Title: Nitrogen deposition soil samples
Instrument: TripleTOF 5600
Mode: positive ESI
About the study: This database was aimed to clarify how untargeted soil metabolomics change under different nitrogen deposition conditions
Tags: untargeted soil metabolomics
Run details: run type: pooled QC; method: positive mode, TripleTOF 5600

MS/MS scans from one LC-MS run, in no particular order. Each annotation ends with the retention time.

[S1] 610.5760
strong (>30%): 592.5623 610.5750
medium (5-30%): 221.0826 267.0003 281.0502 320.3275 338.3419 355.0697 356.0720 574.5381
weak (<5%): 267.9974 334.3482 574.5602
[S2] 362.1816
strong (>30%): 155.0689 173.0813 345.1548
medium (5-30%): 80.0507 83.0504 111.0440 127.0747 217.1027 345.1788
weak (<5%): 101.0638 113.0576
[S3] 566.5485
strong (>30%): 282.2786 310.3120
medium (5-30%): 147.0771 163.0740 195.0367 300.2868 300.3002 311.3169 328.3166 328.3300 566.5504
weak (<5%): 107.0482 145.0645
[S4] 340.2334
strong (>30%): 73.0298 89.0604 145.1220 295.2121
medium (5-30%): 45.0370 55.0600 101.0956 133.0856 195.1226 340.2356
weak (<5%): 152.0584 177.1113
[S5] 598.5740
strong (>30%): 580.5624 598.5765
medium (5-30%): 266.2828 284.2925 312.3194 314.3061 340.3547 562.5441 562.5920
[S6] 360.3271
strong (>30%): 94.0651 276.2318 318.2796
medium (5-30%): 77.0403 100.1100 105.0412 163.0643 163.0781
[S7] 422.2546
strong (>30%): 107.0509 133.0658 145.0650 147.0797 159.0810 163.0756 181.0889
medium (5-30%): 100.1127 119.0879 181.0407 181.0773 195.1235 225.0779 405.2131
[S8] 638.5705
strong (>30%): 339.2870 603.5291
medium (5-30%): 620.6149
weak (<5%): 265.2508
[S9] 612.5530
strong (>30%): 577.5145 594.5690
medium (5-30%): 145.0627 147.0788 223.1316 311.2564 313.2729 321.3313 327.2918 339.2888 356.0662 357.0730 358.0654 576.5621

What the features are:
S1 (610.5760): Likely formula C38H75NO4 ([M+H]+, ion C38H76NO4+). RT 12.0 min.
Peaks: 334.3482 C23H44N+ | 338.3419 C22H44NO+ | 574.5602 C38H72NO2+ (2 H2O lost) | 592.5623 C38H74NO3+ (H2O lost) | 610.5750 C38H76NO4+ (precursor)
S2 (362.1816): Likely formula C16H24O8 ([M+NH4]+, ion C16H28NO8+). Likely class: Carboxylic acids and derivatives. Confidence 0.98. RT 12.9 min.
Peaks: 83.0504 C5H7O+ | 111.0440 C6H7O2+ | 127.0747 C7H11O2+ | 155.0689 C8H11O3+ | 173.0813 C8H13O4+ | 345.1548 C16H25O8+ (NH3 lost)
Candidates for C16H24O8 [M+NH4]+, with the chance of each: 1,4,11,14-tetraoxacycloicosane-5,10,15,20-tetrone, O=C1CCCCC(=O)OCCOC(=O)CCCCC(=O)OCCO1 (33%) | 1,6,11,16-tetraoxacycloicosane-2,5,12,15-tetrone, O=C1CCC(=O)OCCCCOC(=O)CCC(=O)OCCCCO1 (3%) | none of these (64%)
S3 (566.5485): Likely formula C36H71NO3 ([M+H]+, ion C36H72NO3+). Likely class: Fatty Acyls. RT 12.3 min.
Peaks: 107.0482 C7H7O+ | 282.2786 C18H36NO+ | 310.3120 C20H40NO+ | 566.5504 C36H72NO3+ (precursor)
Candidates for C36H71NO3 [M+H]+, with the chance of each: N-hexadecanoyl-N-(2-hydroxyethyl)octadecanamide, CCCCCCCCCCCCCCCCCC(=O)N(CCO)C(=O)CCCCCCCCCCCCCCC (6%) | CCCCCCCCCCCCCCCCCC(=O)NCCOC(=O)CCCCCCCCCCCCCCC (in silico) (3%) | CCCCCCCCCCCCCCCCCC(=O)OCCNC(=O)CCCCCCCCCCCCCCC (in silico) (3%) | none of these (88%)
S4 (340.2334): Likely formula C15H30O7 ([M+NH4]+, ion C15H34NO7+). RT 12.9 min.
Peaks: 73.0298 C3H5O2+ | 89.0604 C4H9O2+ | 101.0956 C6H13O+ | 133.0856 C6H13O3+ | 145.1220 C8H17O2+ | 177.1113 C8H17O4+ | 195.1226 C8H19O5+ | 295.2121 C14H31O6+ (CH3NO lost) | 340.2356 C15H34NO7+ (precursor)
Candidates for C15H30O7 [M+NH4]+, with the chance of each: CCCCOCCOCCOCCOCCOCCOC=O (in silico) (23%) | none of these (77%)
S5 (598.5740): Likely formula C37H75NO4 ([M+H]+, ion C37H76NO4+). Likely class: Sphingolipids. Confidence 0.96. RT 12.1 min.
Peaks: 266.2828 C18H36N+ | 284.2925 C18H38NO+ | 314.3061 C19H40NO2+ | 340.3547 C22H46NO+ | 580.5624 C37H74NO3+ (H2O lost) | 598.5765 C37H76NO4+ (precursor)
S6 (360.3271): Likely formula C24H41NO ([M+H]+, ion C24H42NO+). Likely class: Benzene and substituted derivatives. RT 13.5 min.
Peaks: 94.0651 C6H8N+ | 276.2318 C18H30NO+ (C6H12 lost) | 318.2796 C21H36NO+ (C3H6 lost)
Candidates for C24H41NO [M+H]+, with the chance of each: CCCCCCCCCCCC(=O)Nc1c(C(C)C)cccc1C(C)C (in silico) (17%) | none of these (83%)
S7 (422.2546): Ion formula C23H36NO6+; adduct and structure open. RT 12.1 min.
Peaks: 133.0658 C9H9O+ | 145.0650 C10H9O+ | 147.0797 C10H11O+ | 159.0810 C11H11O+ | 163.0756 C10H11O2+ | 195.1235 C8H19O5+
S8 (638.5705): diacylglycerol; DG 18:1_18:1; C39H72O5; [M+NH4]+. RT 12.0 min.
Peaks: 265.2508 C18H33O+ | 339.2870 C21H39O3+
S9 (612.5530): Level 3: DG 34:1 | C37H70O5 | [M+NH4]+. RT 11.9 min.
Peaks: 223.1316 C13H19O3+ | 311.2564 C19H35O3+ | 313.2729 C19H37O3+ | 327.2918 C20H39O3+ | 339.2888 C21H39O3+ | 577.5145 C37H69O4+ (H2O + NH3 lost)
